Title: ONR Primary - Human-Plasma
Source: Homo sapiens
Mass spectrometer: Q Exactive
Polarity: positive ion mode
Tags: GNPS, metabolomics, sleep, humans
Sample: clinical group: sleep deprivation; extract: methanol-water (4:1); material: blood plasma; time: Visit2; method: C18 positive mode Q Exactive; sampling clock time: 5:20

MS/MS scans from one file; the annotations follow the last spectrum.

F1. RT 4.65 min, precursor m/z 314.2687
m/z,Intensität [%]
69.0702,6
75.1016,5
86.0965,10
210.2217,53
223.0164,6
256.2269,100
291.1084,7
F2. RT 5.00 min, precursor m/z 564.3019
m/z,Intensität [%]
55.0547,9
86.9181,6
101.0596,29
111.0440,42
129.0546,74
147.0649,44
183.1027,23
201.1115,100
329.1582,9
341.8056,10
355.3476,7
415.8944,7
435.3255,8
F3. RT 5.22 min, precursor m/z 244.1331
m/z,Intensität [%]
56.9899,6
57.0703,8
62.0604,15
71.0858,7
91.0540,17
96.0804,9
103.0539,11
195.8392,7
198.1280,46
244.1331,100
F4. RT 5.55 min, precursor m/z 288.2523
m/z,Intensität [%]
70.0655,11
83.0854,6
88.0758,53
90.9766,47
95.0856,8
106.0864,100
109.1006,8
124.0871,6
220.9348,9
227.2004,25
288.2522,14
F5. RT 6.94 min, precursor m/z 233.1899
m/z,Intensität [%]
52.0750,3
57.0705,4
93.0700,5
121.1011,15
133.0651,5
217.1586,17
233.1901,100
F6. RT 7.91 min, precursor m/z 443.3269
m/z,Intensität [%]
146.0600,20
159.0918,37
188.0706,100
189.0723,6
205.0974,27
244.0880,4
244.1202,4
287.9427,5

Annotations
F1 (314.2687): Best ion formula, uncertain: C18H36NO3+. Likely class: Carboxylic acids and derivatives.
Peak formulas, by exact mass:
69.0702: C5H9+
86.0965: C5H12N+
210.2217: C14H28N+
256.2269: C15H30NO2+ (loss of C3H6O)
F2 (564.3019): Likely formula C26H42O12 ([M+NH4]+, ion C26H46NO12+). Likely class: Carboxylic acids and derivatives.
Possible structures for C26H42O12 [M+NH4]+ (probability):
O=C(O)CCCCC(=O)OCCCCOC(=O)CCCCC(=O)OCCCCOC(=O)CCCCC(=O)O (in silico), p=0.18
other, p=0.82
Peak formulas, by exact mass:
55.0547: C4H7+
101.0596: C5H9O2+
111.0440: C6H7O2+
129.0546: C6H9O3+
147.0649: C6H11O4+
201.1115: C10H17O4+
329.1582: C16H25O7+
F3 (244.1331): Composition C15H18NO2+; not identified further.
Possible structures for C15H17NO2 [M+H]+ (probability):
2-(2,5-dimethylpyrrol-1-yl)-3-phenylpropanoic acid, Cc1ccc(C)n1C(Cc1ccccc1)C(=O)O, p=0.19
other, p=0.81
Peak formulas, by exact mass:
57.0703: C4H9+
62.0604: C2H8NO+
71.0858: C5H11+
91.0540: C7H7+
96.0804: C6H10N+
103.0539: C8H7+
198.1280: C14H16N+ (loss of CH2O2)
244.1331: C15H18NO2+ (precursor)
F4 (288.2523): Lauryl diethanolamide, CCCCCCCCCCCC(=O)N(CCO)CCO or a close isomer (C16H33NO3, [M+H]+). Likely class: Fatty Acyls.
Possible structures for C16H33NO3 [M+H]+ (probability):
Lauryl diethanolamide, CCCCCCCCCCCC(=O)N(CCO)CCO, p=0.94
other, p=0.06
Peak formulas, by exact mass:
70.0655: C4H8N+
83.0854: C6H11+
88.0758: C4H10NO+
95.0856: C7H11+
106.0864: C4H12NO2+
109.1006: C8H13+
227.2004: C14H27O2+ (loss of C2H7NO)
288.2522: C16H34NO3+ (precursor)
F5 (233.1899): Composition C16H25O+; not identified further.
Peak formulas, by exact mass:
57.0705: C4H9+
93.0700: C7H9+
121.1011: C9H13+
133.0651: C9H9O+
217.1586: C15H21O+ (loss of CH4)
233.1901: C16H25O+ (precursor)
F6 (443.3269): C16:0 N-Acyl Tryptophan, C27H42N2O3, [M+H]+, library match (level 2). SMILES CCCCCCCCCCCCCCCC(=O)NC(Cc1c[nH]c2ccccc12)C(=O)O The spectrum does not place double bonds or branches. Belongs to Organic acids and derivatives > Carboxylic acids and derivatives.
Peak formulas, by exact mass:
146.0600: C9H8NO+
159.0918: C10H11N2+
188.0706: C11H10NO2+
205.0974: C11H13N2O2+
